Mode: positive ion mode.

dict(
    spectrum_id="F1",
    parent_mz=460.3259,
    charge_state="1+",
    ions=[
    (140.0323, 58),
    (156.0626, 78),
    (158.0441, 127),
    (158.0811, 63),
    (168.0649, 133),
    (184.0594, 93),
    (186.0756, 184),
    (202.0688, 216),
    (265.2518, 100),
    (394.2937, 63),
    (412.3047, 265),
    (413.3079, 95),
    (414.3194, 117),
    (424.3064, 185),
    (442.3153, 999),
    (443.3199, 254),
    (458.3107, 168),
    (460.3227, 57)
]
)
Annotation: Ion formula probably C24H46NO7+. Retention 425 s.
Assigned peaks: 140.0323 C6H6NO3+ | 158.0441 C6H8NO4+ | 158.0811 C7H12NO3+ | 168.0649 C8H10NO3+ | 184.0594 C8H10NO4+ | 186.0756 C8H12NO4+ | 202.0688 C8H12NO5+ | 265.2518 C18H33O+ | 394.2937 C23H40NO4+ | 412.3047 C23H42NO5+ | 414.3194 C23H44NO5+ | 424.3064 C24H42NO5+ | 442.3153 C24H44NO6+ | 460.3227 precursor

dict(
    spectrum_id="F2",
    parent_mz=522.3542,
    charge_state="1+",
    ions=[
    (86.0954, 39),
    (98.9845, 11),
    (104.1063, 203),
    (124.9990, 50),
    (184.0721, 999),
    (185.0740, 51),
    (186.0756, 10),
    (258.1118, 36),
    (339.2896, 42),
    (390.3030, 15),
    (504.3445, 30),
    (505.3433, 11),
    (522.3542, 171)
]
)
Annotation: lysophosphatidylcholine; LPC 18:1; C26H52NO7P; [M+H]+. Retention 432 s.
Assigned peaks: 104.1063 C5H14NO+ | 124.9990 C2H6O4P+ | 184.0721 C5H15NO4P+ | 339.2896 C21H39O3+ | 522.3542 precursor

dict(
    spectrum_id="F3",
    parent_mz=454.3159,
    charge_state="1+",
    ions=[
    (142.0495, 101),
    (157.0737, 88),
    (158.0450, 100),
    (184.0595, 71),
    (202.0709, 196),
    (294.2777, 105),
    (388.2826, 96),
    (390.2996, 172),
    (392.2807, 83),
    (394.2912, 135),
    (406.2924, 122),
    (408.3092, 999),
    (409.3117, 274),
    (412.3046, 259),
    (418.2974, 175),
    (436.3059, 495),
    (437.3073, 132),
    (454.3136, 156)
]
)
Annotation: Ion formula probably C25H44NO6+. Retention 436 s.
Assigned peaks: 142.0495 C6H8NO3+ | 158.0450 C6H8NO4+ | 184.0595 C8H10NO4+ | 202.0709 C8H12NO5+ | 294.2777 C19H36NO+ | 388.2826 C24H38NO3+ | 390.2996 C24H40NO3+ | 392.2807 C23H38NO4+ | 394.2912 C23H40NO4+ | 406.2924 C24H40NO4+ | 408.3092 C24H42NO4+ | 412.3046 C23H42NO5+ | 418.2974 C25H40NO4+ | 436.3059 C25H42NO5+ | 454.3136 precursor

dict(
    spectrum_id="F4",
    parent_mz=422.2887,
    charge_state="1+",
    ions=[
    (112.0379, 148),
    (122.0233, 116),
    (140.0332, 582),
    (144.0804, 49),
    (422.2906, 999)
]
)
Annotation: Composition C24H40NO5+; not identified further. Class: Benzene and substituted derivatives. Retention 444 s.
Ranked candidates for C24H39NO5 [M+H]+: 18-(4-nitrophenoxy)octadecanoic acid, O=C(O)CCCCCCCCCCCCCCCCCOc1ccc([N+](=O)[O-])cc1 (0.13) | none of these (0.87)
Assigned peaks: 112.0379 C5H6NO2+ | 122.0233 C6H4NO2+ | 140.0332 C6H6NO3+ | 144.0804 C10H10N+ | 422.2906 precursor

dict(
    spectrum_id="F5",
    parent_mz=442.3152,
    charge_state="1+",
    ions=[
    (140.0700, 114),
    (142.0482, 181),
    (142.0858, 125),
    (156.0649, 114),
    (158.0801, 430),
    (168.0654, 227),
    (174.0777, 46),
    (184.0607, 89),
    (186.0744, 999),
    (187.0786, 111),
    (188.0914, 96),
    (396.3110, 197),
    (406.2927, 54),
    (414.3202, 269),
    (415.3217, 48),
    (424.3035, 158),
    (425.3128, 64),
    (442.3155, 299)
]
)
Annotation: Ion formula probably C24H44NO6+. Retention 444 s.
Assigned peaks: 140.0700 C7H10NO2+ | 142.0482 C6H8NO3+ | 142.0858 C7H12NO2+ | 156.0649 C7H10NO3+ | 158.0801 C7H12NO3+ | 168.0654 C8H10NO3+ | 184.0607 C8H10NO4+ | 186.0744 C8H12NO4+ | 188.0914 C8H14NO4+ | 396.3110 C23H42NO4+ | 406.2927 C24H40NO4+ | 414.3202 C23H44NO5+ | 424.3035 C24H42NO5+ | 442.3155 precursor

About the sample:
Source given for the study: food metagenome
Acquired on: maXis
Study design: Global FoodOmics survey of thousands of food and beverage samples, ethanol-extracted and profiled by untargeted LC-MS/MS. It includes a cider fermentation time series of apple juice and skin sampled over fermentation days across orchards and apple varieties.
Extract: ethanol-water
Method: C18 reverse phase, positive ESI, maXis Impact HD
Material: food
Project: GFOP - Food - Plate1-26;28
Tags: Food, Global FoodOmics, GFOP, Beverage
